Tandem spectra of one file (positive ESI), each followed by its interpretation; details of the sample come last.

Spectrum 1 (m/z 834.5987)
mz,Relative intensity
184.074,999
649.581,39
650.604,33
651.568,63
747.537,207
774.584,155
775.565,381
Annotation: Lipid: PC 40:6 (C48H84NO8P, [M+H]+). Eluted at 19.6 min.

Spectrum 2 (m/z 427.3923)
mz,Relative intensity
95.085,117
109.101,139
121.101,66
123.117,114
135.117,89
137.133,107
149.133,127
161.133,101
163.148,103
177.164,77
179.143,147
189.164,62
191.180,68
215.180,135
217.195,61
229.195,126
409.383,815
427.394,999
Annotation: Likely formula C30H50O ([M+H]+, ion C30H51O+). Likely class: Prenol lipids. Eluted at 19.2 min.
Possible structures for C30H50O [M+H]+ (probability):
obtusifoliol, C=C(CCC(C)C1CCC2(C)C3=C(CCC12C)C1(C)CCC(O)C(C)C1CC3)C(C)C: 12%
cycloartenol, CC(C)=CCCC(C)C1CCC2(C)C3CCC4C(C)(C)C(O)CCC45CC35CCC12C: 7%
lanosterol, CC(C)=CCCC(C)C1CCC2(C)C3=C(CCC12C)C1(C)CCC(O)C(C)(C)C1CC3: 6%
Citrostadienol, CC=C(CCC(C)C1CCC2C3=CCC4C(C)C(O)CCC4(C)C3CCC21C)C(C)C: 6%
C=C(CCC=C(C)CCC=C(C)C)C1CCC2C1(C)CCC1C(C)(C)C(O)CCC12C: 4%
none of these: 65%

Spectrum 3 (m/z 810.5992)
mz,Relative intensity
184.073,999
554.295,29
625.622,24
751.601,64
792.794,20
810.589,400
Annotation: PC 38:4, C46H84NO8P, [M+H]+; phosphatidylcholine by its class-specific fragments. Eluted at 19.8 min.

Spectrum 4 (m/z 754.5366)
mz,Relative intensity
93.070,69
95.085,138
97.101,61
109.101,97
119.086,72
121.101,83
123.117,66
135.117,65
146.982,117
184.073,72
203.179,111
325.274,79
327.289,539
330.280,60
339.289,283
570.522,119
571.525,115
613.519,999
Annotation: Ion formula C42H77NO8P+; adduct and structure open. Likely class: Glycerophospholipids. Eluted at 19.7 min.

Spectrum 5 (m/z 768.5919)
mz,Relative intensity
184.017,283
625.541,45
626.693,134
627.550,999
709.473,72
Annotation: Unassigned. Eluted at 19.9 min.

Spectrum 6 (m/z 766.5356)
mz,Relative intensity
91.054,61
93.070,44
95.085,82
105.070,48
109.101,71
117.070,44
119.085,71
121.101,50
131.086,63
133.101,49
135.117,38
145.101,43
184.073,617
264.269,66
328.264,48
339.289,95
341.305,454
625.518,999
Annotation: Ion formula C43H77NO8P+; adduct and structure open. Likely class: Glycerophospholipids. Eluted at 19.8 min.

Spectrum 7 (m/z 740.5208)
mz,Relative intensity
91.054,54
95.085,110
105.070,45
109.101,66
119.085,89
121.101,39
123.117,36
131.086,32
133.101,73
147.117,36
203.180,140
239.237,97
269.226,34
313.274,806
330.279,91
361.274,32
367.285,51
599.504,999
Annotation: Lipid: PE 36:4 (C41H74NO8P, [M+H]+). Eluted at 19.1 min.

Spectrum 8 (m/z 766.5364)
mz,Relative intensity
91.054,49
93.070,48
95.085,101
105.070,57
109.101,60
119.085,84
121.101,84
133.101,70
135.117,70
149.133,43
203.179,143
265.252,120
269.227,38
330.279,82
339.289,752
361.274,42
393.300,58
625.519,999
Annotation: Fragments are those of a phosphatidylethanolamine. Mass fits PE 38:5, C43H76NO8P, as [M+H]+. Eluted at 19.2 min.

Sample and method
Organism: Homo sapiens
MS platform: LTQ Orbitrap Velos
Method: positive ion mode lipidomics, LC-MS/MS
Material: cultured cells (lipid extract)
Treatment: mock infection
Strain: Huh7 cell line
Time: 24 h post infection
Title: A global lipid map defines a network essential for Zika virus replication
